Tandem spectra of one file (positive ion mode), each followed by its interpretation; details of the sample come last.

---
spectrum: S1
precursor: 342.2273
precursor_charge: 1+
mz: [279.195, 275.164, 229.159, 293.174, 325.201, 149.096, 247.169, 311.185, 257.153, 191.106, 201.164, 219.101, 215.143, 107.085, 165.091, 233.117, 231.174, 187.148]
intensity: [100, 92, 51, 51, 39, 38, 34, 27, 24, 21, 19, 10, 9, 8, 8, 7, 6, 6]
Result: Likely formula C18H28O5 ([M+NH4]+, ion C18H32NO5+). Retention 10.0 min.
Peak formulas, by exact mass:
- 325.201 C18H29O5+ loss of NH3
- 311.185 C17H27O5+ loss of CH5N
- 293.174 C17H25O4+ loss of CH7NO
- 279.195 C17H27O3+ loss of CH5NO2
- 275.164 C17H23O3+ loss of CH9NO2
- 257.153 C17H21O2+ loss of CH11NO3
- 247.169 C16H23O2+ loss of C2H9NO3
- 231.174 C16H23O+
- 229.159 C16H21O+
- 215.143 C15H19O+
- 201.164 C15H21+
- 187.148 C14H19+
- 165.091 C10H13O2+
- 149.096 C10H13O+
- 107.085 C8H11+

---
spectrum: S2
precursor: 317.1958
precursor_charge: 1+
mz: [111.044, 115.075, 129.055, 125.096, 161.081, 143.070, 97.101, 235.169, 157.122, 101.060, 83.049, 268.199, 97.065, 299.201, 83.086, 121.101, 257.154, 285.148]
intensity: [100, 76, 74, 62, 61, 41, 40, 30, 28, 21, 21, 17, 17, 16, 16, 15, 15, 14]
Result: Likely formula C16H28O6 ([M+H]+, ion C16H29O6+). Retention 10.0 min.
Peak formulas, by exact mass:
- 235.169 C15H23O2+ loss of CH6O4
- 161.081 C7H13O4+
- 157.122 C9H17O2+
- 143.070 C7H11O3+
- 129.055 C6H9O3+
- 125.096 C8H13O+
- 121.101 C9H13+
- 115.075 C6H11O2+
- 111.044 C6H7O2+
- 101.060 C5H9O2+
- 97.101 C7H13+
- 97.065 C6H9O+
- 83.086 C6H11+
- 83.049 C5H7O+

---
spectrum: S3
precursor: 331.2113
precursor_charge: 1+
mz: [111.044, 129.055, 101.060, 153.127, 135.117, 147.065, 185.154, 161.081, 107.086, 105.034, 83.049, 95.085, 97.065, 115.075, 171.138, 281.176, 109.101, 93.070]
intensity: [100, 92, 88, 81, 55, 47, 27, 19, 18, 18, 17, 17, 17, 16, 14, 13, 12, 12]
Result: Likely formula C17H30O6 ([M+H]+, ion C17H31O6+). Retention 9.8 min.
Peak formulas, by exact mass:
- 281.176 C16H25O4+ loss of CH6O2
- 185.154 C11H21O2+
- 171.138 C10H19O2+
- 161.081 C7H13O4+
- 153.127 C10H17O+
- 147.065 C6H11O4+
- 135.117 C10H15+
- 129.055 C6H9O3+
- 115.075 C6H11O2+
- 111.044 C6H7O2+
- 109.101 C8H13+
- 107.086 C8H11+
- 105.034 C7H5O+
- 101.060 C5H9O2+
- 97.065 C6H9O+
- 95.085 C7H11+
- 93.070 C7H9+
- 83.049 C5H7O+

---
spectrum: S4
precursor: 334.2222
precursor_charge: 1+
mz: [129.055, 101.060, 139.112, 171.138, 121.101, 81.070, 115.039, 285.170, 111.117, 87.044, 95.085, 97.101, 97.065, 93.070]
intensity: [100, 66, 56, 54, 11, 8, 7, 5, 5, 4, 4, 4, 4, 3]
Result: Likely formula C16H28O6 ([M+NH4]+, ion C16H32NO6+). Retention 10.1 min.
Possible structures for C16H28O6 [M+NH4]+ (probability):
- O=C(O)CCCCCCCCCOC(=O)CCCCC(=O)O (in silico): 0.10
- something else: 0.90
Peak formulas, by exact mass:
- 285.170 C15H25O5+ loss of CH7NO
- 171.138 C10H19O2+
- 139.112 C9H15O+
- 129.055 C6H9O3+
- 121.101 C9H13+
- 115.039 C5H7O3+
- 111.117 C8H15+
- 101.060 C5H9O2+
- 87.044 C4H7O2+
- 81.070 C6H9+

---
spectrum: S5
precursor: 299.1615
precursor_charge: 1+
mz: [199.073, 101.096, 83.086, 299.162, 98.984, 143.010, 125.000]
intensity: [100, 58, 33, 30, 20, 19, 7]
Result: Tentative: Bis(2-butoxyethyl) hydrogen phosphate (C12H27O6P, [M+H]+), CCCCOCCOP(=O)(O)OCCOCCCC, or a close isomer. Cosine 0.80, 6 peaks. Retention 10.2 min.
Peak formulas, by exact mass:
- 299.162 C12H28O6P+ precursor
- 199.073 C6H16O5P+
- 143.010 C2H8O5P+
- 101.096 C6H13O+
- 98.984 H4O4P+
- 83.086 C6H11+

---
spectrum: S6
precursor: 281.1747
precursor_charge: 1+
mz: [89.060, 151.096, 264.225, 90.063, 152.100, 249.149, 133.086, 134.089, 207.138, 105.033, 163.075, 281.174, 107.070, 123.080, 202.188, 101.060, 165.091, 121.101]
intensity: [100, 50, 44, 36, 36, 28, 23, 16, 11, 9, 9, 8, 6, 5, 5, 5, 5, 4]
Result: Likely formula C16H24O4 ([M+H]+, ion C16H25O4+). Retention 9.6 min.
Peak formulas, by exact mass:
- 281.174 C16H25O4+ precursor
- 249.149 C15H21O3+ loss of CH4O
- 207.138 C13H19O2+ loss of C3H6O2
- 165.091 C10H13O2+
- 163.075 C10H11O2+
- 151.096 C6H15O4+
- 123.080 C8H11O+
- 107.070 C4H11O3+
- 105.033 C7H5O+
- 101.060 C5H9O2+

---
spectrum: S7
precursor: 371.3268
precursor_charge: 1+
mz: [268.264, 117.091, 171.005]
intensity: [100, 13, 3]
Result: Ion formula C21H43N2O3+; adduct and structure open. Retention 9.7 min.
Peak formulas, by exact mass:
- 268.264 C17H34NO+
- 117.091 C6H13O2+

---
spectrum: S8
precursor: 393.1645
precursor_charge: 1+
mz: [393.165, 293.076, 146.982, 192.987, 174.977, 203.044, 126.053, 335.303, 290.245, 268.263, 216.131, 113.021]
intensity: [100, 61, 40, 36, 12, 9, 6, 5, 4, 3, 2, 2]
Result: Likely formula C15H31O8P ([M+Na]+, ion C15H31NaO8P+). Retention 9.6 min.
Possible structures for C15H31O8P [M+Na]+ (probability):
- 2-[bis(2-butoxyethoxy)phosphoryloxy]ethyl formate, CCCCOCCOP(=O)(OCCOC=O)OCCOCCCC: 0.20
- CCCCOCCOP(=O)(OCCOCCCC)OCC(=O)OC (in silico): 0.10
- something else: 0.70
Peak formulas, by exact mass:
- 393.165 C15H31NaO8P+ precursor
- 293.076 C9H19NaO7P+
- 203.044 C6H13NaO4P+
- 192.987 C3H7NaO6P+
- 174.977 C3H5NaO5P+
- 146.982 C2H5NaO4P+

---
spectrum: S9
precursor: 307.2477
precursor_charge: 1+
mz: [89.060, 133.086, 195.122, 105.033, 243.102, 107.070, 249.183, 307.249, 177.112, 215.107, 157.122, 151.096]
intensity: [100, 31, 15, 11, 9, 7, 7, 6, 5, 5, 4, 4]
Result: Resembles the [M+H]+ spectrum of Tetraethyleneglycol monobutyl ether (CCCCOCCOCCOCCOCCO, m/z 251.1853); the precursor differs by +C4H8. So [M+H]+ of C16H34O5. Treat the relationship as a lead only. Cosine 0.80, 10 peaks. Retention 9.6 min.
Peak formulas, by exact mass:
- 307.249 C16H35O5+ precursor
- 195.122 C8H19O5+
- 177.112 C8H17O4+
- 151.096 C6H15O4+
- 133.086 C6H13O3+
- 107.070 C4H11O3+
- 89.060 C4H9O2+

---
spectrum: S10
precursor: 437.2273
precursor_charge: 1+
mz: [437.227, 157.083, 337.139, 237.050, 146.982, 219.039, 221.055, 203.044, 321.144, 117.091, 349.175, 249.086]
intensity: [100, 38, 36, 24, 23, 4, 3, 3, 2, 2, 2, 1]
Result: Likely formula C18H39O8P ([M+Na]+, ion C18H39NaO8P+). Retention 9.8 min.
Possible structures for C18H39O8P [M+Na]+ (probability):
- bis(2-butoxyethyl) 2-(4-hydroxybutoxy)ethyl phosphate, CCCCOCCOP(=O)(OCCOCCCC)OCCOCCCCO: 0.36
- bis(2-butoxyethyl) 2-(3-hydroxybutoxy)ethyl phosphate, CCCCOCCOP(=O)(OCCOCCCC)OCCOCCC(C)O: 0.25
- bis(2-butoxyethyl) 2-(2-hydroxybutoxy)ethyl phosphate, CCCCOCCOP(=O)(OCCOCCCC)OCCOCC(O)CC (in silico): 0.04
- something else: 0.35
Peak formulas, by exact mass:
- 437.227 C18H39NaO8P+ precursor
- 349.175 C14H31NaO6P+ loss of C4H8O2
- 337.139 C12H27NaO7P+
- 321.144 C12H27NaO6P+
- 237.050 C6H15NaO6P+
- 221.055 C6H15NaO5P+
- 219.039 C6H13NaO5P+
- 203.044 C6H13NaO4P+
- 157.083 C6H14NaO3+
- 146.982 C2H5NaO4P+
- 117.091 C6H13O2+

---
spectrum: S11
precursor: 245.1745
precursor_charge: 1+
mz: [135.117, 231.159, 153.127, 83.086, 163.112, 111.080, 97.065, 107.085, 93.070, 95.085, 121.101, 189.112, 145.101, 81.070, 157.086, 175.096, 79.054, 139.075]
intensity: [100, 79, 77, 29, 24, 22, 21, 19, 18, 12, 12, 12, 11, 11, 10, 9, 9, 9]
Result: Likely formula C13H24O4 ([M+H]+, ion C13H25O4+). Likely class: Fatty Acyls. Retention 10.2 min.
Possible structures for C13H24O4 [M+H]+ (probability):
- Dimethyl undecanedioate, COC(=O)CCCCCCCCCC(=O)OC: 0.14
- 12-methoxy-12-oxododecanoic acid, COC(=O)CCCCCCCCCCC(=O)O: 0.04
- something else: 0.82
Peak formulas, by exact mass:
- 231.159 C12H23O4+ loss of CH2
- 189.112 C9H17O4+ loss of C4H8
- 175.096 C8H15O4+ loss of C5H10
- 163.112 C11H15O+ loss of C2H10O3
- 157.086 C8H13O3+ loss of C5H12O
- 153.127 C10H17O+ loss of C3H8O3
- 145.101 C11H13+
- 135.117 C10H15+
- 121.101 C9H13+
- 111.080 C7H11O+
- 107.085 C8H11+
- 97.065 C6H9O+
- 95.085 C7H11+
- 93.070 C7H9+
- 83.086 C6H11+
- 81.070 C6H9+
- 79.054 C6H7+

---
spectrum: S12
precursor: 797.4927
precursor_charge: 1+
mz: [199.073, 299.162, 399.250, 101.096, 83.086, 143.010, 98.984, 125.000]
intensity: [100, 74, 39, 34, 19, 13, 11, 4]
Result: Ion formula C36H79O14P2+; adduct and structure open. Likely class: Organic phosphoric acids and derivatives. Retention 10.5 min.
Possible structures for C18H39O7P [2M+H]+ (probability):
- Tri(butoxyethyl)phosphate, CCCCOCCOP(=O)(OCCOCCCC)OCCOCCCC: 0.30
- something else: 0.70
Peak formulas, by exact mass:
- 399.250 C18H40O7P+
- 299.162 C12H28O6P+
- 199.073 C6H16O5P+
- 143.010 C2H8O5P+
- 101.096 C6H13O+
- 98.984 H4O4P+
- 83.086 C6H11+

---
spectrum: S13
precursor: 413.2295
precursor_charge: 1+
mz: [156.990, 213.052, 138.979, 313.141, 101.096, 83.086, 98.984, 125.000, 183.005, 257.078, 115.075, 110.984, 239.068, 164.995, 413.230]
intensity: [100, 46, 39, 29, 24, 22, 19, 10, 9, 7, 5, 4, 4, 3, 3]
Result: Likely formula C18H37O8P ([M+H]+, ion C18H38O8P+). Retention 10.4 min.
Possible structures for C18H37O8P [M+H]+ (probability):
- CCCCOCCOP(=O)(OCCOCCCC)OCC(=O)OCCCC (in silico): 0.17
- something else: 0.83
Peak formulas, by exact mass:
- 413.230 C18H38O8P+ precursor
- 313.141 C12H26O7P+
- 257.078 C8H18O7P+
- 213.052 C6H14O6P+
- 183.005 C4H8O6P+
- 156.990 C2H6O6P+
- 138.979 C2H4O5P+
- 125.000 C2H6O4P+
- 115.075 C6H11O2+
- 110.984 CH4O4P+
- 101.096 C6H13O+
- 98.984 H4O4P+
- 83.086 C6H11+

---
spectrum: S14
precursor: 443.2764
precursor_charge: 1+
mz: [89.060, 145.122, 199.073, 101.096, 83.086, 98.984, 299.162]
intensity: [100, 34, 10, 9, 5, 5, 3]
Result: Likely formula C20H43O8P ([M+H]+, ion C20H44O8P+). Retention 10.4 min.
Possible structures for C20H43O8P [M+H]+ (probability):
- CCCCOCCOCCOP(=O)(OCCOCCCC)OCCOCCCC (in silico): 0.09
- CCCCOCCOCCOP(=O)(OCCCC)OCCOCCOCCCC (in silico): 0.08
- something else: 0.83
Peak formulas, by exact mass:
- 199.073 C6H16O5P+
- 145.122 C8H17O2+
- 101.096 C6H13O+
- 98.984 H4O4P+
- 89.060 C4H9O2+
- 83.086 C6H11+

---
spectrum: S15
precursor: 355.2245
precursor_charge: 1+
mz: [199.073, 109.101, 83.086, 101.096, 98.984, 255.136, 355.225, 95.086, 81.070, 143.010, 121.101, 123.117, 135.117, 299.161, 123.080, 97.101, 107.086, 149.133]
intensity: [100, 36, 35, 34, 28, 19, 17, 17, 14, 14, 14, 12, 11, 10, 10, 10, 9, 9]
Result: Likely formula C16H35O6P ([M+H]+, ion C16H36O6P+). Likely class: Organic phosphoric acids and derivatives. Retention 10.5 min.
Possible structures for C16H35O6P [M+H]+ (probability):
- CCCCOCCOP(=O)(OCCCC)OCCOCCCC (in silico): 0.22
- something else: 0.78
Peak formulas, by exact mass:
- 355.225 C16H36O6P+ precursor
- 299.161 C12H28O6P+ loss of C4H8
- 255.136 C10H24O5P+
- 199.073 C6H16O5P+
- 149.133 C11H17+
- 143.010 C2H8O5P+
- 135.117 C10H15+
- 123.117 C9H15+
- 123.080 C8H11O+
- 121.101 C9H13+
- 109.101 C8H13+
- 107.086 C8H11+
- 101.096 C6H13O+
- 98.984 H4O4P+
- 97.101 C7H13+
- 95.086 C7H11+
- 83.086 C6H11+
- 81.070 C6H9+

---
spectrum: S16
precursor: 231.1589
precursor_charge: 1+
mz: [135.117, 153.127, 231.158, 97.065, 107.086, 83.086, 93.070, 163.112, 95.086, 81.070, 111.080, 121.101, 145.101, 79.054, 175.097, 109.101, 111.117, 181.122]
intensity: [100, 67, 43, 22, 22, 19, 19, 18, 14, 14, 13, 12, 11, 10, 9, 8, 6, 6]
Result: Ion formula C12H23O4+; adduct and structure open. May be an in-source fragment of S11. Retention 10.2 min.
Peak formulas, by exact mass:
- 231.158 C12H23O4+ precursor
- 181.122 C11H17O2+ loss of CH6O2
- 175.097 C8H15O4+ loss of C4H8
- 163.112 C11H15O+ loss of CH8O3
- 153.127 C10H17O+ loss of C2H6O3
- 145.101 C11H13+ loss of CH10O4
- 135.117 C10H15+ loss of C2H8O4
- 121.101 C9H13+
- 111.117 C8H15+
- 111.080 C7H11O+
- 109.101 C8H13+
- 107.086 C8H11+
- 97.065 C6H9O+
- 95.086 C7H11+
- 93.070 C7H9+
- 83.086 C6H11+
- 81.070 C6H9+
- 79.054 C6H7+

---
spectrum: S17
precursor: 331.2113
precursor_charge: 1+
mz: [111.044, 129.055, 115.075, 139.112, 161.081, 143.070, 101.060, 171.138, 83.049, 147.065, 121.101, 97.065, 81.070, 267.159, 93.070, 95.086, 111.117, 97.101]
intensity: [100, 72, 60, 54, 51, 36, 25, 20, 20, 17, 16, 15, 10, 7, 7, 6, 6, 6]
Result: Likely formula C17H30O6 ([M+H]+, ion C17H31O6+). Retention 10.2 min.
Peak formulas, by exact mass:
- 267.159 C15H23O4+ loss of C2H8O2
- 171.138 C10H19O2+
- 161.081 C7H13O4+
- 147.065 C6H11O4+
- 143.070 C7H11O3+
- 139.112 C9H15O+
- 129.055 C6H9O3+
- 121.101 C9H13+
- 115.075 C6H11O2+
- 111.117 C8H15+
- 111.044 C6H7O2+
- 101.060 C5H9O2+
- 97.101 C7H13+
- 97.065 C6H9O+
- 95.086 C7H11+
- 93.070 C7H9+
- 83.049 C5H7O+
- 81.070 C6H9+

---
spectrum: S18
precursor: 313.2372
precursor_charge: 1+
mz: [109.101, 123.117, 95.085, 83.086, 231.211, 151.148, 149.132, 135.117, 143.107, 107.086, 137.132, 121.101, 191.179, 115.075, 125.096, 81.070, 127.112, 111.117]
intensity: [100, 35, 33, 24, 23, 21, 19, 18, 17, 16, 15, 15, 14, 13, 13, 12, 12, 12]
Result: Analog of Nephrosteranic acid (CCCCCCCCCCCC1OC(=O)C(C)C1C(=O)O); mass difference +14.0157, +CH2. Ion C18H33O4+, neutral C18H32O4. Treat the relationship as a lead only. Retention 9.7 min.
Peak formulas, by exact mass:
- 231.211 C17H27+ loss of CH6O4
- 191.179 C14H23+
- 151.148 C11H19+
- 149.132 C11H17+
- 137.132 C10H17+
- 135.117 C10H15+
- 125.096 C8H13O+
- 123.117 C9H15+
- 121.101 C9H13+
- 111.117 C8H15+
- 109.101 C8H13+
- 107.086 C8H11+
- 95.085 C7H11+
- 83.086 C6H11+
- 81.070 C6H9+

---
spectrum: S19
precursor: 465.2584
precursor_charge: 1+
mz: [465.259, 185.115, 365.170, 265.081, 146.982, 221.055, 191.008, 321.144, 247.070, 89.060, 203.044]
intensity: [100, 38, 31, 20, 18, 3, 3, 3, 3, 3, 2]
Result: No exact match. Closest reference: a known compound, CCCCOCCOP(=O)(OCCOCCCC)OCCOCCC(C)O ([M+Na]+ 437.2275), shifted by +28.0313 (+C2H4). Likely C20H43O8P, observed as [M+Na]+. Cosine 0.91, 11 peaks. Retention 10.4 min.
Peak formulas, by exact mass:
- 465.259 C20H43NaO8P+ precursor
- 365.170 C14H31NaO7P+
- 321.144 C12H27NaO6P+
- 265.081 C8H19NaO6P+
- 247.070 C8H17NaO5P+
- 221.055 C6H15NaO5P+
- 203.044 C6H13NaO4P+
- 185.115 C8H18NaO3+
- 146.982 C2H5NaO4P+

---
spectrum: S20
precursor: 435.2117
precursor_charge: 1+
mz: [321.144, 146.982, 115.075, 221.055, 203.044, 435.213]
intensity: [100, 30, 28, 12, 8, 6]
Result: Likely formula C18H37O8P ([M+Na]+, ion C18H37NaO8P+). Likely class: Organic phosphoric acids and derivatives. Retention 10.3 min.
Possible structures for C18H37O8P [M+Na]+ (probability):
- bis(2-butoxyethyl) 2-(4-oxobutoxy)ethyl phosphate, CCCCOCCOP(=O)(OCCOCCCC)OCCOCCCC=O: 0.11
- CCCCOCCOP(=O)(OCCOCCCC)OCCOC(=O)CCC (in silico): 0.08
- CCCCOCCOP(=O)(OCCOCCCC)OCCOC(=O)C(C)C (in silico): 0.03
- something else: 0.78
Peak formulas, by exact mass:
- 435.213 C18H37NaO8P+ precursor
- 321.144 C12H27NaO6P+
- 221.055 C6H15NaO5P+
- 203.044 C6H13NaO4P+
- 146.982 C2H5NaO4P+
- 115.075 C6H11O2+

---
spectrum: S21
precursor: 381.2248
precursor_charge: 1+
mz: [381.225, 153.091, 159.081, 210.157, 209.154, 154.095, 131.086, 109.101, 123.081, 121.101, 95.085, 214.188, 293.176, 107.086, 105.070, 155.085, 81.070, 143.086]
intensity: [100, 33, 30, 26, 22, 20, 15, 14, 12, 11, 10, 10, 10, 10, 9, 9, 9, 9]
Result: Likely formula C19H34O6 ([M+Na]+, ion C19H34NaO6+). Another ion of the same compound would help confirm this. Retention 10.3 min.
Peak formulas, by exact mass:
- 381.225 C19H34NaO6+ precursor
- 209.154 C13H21O2+
- 159.081 C11H11O+
- 155.085 C12H11+
- 153.091 C9H13O2+
- 143.086 C11H11+
- 131.086 C10H11+
- 123.081 C8H11O+
- 121.101 C9H13+
- 109.101 C8H13+
- 107.086 C8H11+
- 105.070 C8H9+
- 95.085 C7H11+
- 81.070 C6H9+

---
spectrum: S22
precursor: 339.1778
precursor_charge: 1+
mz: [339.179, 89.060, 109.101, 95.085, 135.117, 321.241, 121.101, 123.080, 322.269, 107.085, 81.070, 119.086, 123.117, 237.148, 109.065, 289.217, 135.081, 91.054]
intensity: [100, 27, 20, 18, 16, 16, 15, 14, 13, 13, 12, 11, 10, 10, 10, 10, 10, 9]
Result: Likely formula C16H28O6 ([M+Na]+, ion C16H28NaO6+). Another ion of the same compound would help confirm this. Retention 10.1 min.
Peak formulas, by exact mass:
- 339.179 C16H28NaO6+ precursor
- 237.148 C14H21O3+
- 135.117 C10H15+
- 135.081 C9H11O+
- 123.117 C9H15+
- 123.080 C8H11O+
- 121.101 C9H13+
- 119.086 C9H11+
- 109.101 C8H13+
- 109.065 C7H9O+
- 107.085 C8H11+
- 95.085 C7H11+
- 91.054 C7H7+
- 89.060 C4H9O2+
- 81.070 C6H9+

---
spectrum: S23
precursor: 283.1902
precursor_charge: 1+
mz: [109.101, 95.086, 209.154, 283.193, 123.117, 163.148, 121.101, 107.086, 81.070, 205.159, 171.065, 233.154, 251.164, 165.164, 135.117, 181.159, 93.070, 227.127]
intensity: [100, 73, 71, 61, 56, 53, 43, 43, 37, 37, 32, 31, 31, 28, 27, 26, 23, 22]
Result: Unknown. Retention 10.2 min.

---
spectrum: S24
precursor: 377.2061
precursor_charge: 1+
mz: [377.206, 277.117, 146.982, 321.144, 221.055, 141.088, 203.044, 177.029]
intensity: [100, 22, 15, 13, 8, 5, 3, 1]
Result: Likely formula C16H35O6P ([M+Na]+, ion C16H35NaO6P+). Likely class: Organic phosphoric acids and derivatives. Retention 10.4 min.
Possible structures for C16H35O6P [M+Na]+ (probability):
- CCCCOCCOP(=O)(OCCCC)OCCOCCCC (in silico): 0.22
- something else: 0.78
Peak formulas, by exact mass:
- 377.206 C16H35NaO6P+ precursor
- 321.144 C12H27NaO6P+ loss of C4H8
- 277.117 C10H23NaO5P+
- 221.055 C6H15NaO5P+
- 203.044 C6H13NaO4P+
- 177.029 C4H11NaO4P+
- 146.982 C2H5NaO4P+
- 141.088 C6H14NaO2+

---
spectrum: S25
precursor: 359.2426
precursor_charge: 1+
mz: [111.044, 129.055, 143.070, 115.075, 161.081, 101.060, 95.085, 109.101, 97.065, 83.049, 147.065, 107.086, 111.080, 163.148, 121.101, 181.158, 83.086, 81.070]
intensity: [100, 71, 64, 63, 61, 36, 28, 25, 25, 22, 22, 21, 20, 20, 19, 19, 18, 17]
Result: Likely formula C19H34O6 ([M+H]+, ion C19H35O6+). Likely class: Fatty Acyls. Retention 10.2 min.
Peak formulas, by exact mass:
- 181.158 C12H21O+
- 163.148 C12H19+
- 161.081 C7H13O4+
- 147.065 C6H11O4+
- 143.070 C7H11O3+
- 129.055 C6H9O3+
- 121.101 C9H13+
- 115.075 C6H11O2+
- 111.080 C7H11O+
- 111.044 C6H7O2+
- 109.101 C8H13+
- 107.086 C8H11+
- 101.060 C5H9O2+
- 97.065 C6H9O+
- 95.085 C7H11+
- 83.086 C6H11+
- 83.049 C5H7O+
- 81.070 C6H9+

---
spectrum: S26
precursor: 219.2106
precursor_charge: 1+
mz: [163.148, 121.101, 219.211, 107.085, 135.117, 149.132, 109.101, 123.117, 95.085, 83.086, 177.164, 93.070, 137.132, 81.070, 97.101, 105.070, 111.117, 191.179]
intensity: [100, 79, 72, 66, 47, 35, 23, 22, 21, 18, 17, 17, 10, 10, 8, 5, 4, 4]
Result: Ion formula C16H27+; adduct and structure open. Retention 10.2 min.
Peak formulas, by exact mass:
- 219.211 C16H27+ precursor
- 177.164 C13H21+ loss of C3H6
- 163.148 C12H19+ loss of C4H8
- 149.132 C11H17+ loss of C5H10
- 137.132 C10H17+ loss of C6H10
- 135.117 C10H15+ loss of C6H12
- 123.117 C9H15+ loss of C7H12
- 121.101 C9H13+ loss of C7H14
- 111.117 C8H15+
- 109.101 C8H13+
- 107.085 C8H11+
- 105.070 C8H9+
- 97.101 C7H13+
- 95.085 C7H11+
- 93.070 C7H9+
- 83.086 C6H11+
- 81.070 C6H9+

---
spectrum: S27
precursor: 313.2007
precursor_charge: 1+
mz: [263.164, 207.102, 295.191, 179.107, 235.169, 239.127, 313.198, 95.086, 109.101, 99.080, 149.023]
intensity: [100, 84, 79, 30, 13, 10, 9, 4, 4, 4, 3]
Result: Ion formula C17H29O5+; adduct and structure open. Retention 10.0 min.
Peak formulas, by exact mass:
- 313.198 C17H29O5+ precursor
- 295.191 C17H27O4+ loss of H2O
- 263.164 C16H23O3+ loss of CH6O2
- 239.127 C13H19O4+ loss of C4H10O
- 235.169 C15H23O2+ loss of C2H6O3
- 179.107 C11H15O2+
- 109.101 C8H13+
- 95.086 C7H11+

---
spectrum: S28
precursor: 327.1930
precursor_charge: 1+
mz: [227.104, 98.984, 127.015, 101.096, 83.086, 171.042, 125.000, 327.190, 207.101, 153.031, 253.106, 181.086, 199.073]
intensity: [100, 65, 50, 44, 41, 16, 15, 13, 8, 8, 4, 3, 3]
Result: Likely formula C14H31O6P ([M+H]+, ion C14H32O6P+). Likely class: Organic phosphoric acids and derivatives. Retention 9.8 min.
Possible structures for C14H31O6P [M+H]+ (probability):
- CCCCOCCOP(=O)(OCC)OCCOCCCC (in silico): 0.12
- something else: 0.88
Peak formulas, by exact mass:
- 327.190 C14H32O6P+ precursor
- 227.104 C8H20O5P+
- 171.042 C4H12O5P+
- 153.031 C4H10O4P+
- 127.015 C2H8O4P+
- 125.000 C2H6O4P+
- 101.096 C6H13O+
- 98.984 H4O4P+
- 83.086 C6H11+

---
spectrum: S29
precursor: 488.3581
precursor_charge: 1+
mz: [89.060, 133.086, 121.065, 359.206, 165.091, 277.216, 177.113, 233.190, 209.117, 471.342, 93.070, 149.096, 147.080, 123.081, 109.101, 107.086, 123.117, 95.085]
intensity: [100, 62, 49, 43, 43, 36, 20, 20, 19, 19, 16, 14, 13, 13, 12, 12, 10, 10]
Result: Likely formula C26H46O7 ([M+NH4]+, ion C26H50NO7+). Retention 10.5 min.
Possible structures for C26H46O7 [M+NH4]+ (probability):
- CC(C)(C)CC(C)(C)c1ccc(OCCOCCOCCOCCOCCOCCO)cc1: 0.51
- something else: 0.49
Peak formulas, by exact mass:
- 359.206 C18H31O7+
- 233.190 C16H25O+
- 209.117 C12H17O3+
- 165.091 C10H13O2+
- 149.096 C10H13O+
- 147.080 C10H11O+
- 123.117 C9H15+
- 123.081 C8H11O+
- 121.065 C8H9O+
- 109.101 C8H13+
- 107.086 C8H11+
- 95.085 C7H11+
- 93.070 C7H9+

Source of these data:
Source given for the study: environmental samples
Instrument: Q Exactive
Preparation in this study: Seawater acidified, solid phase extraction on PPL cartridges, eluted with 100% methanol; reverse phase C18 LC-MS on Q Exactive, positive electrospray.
This injection: method: C18 reverse phase, Q Exactive, positive ESI; extract: solid phase extraction (PPL), methanol; material: dissolved organic matter from seawater (PPL extract)
Title: Lab ETNP 2017 and 2018
Accession: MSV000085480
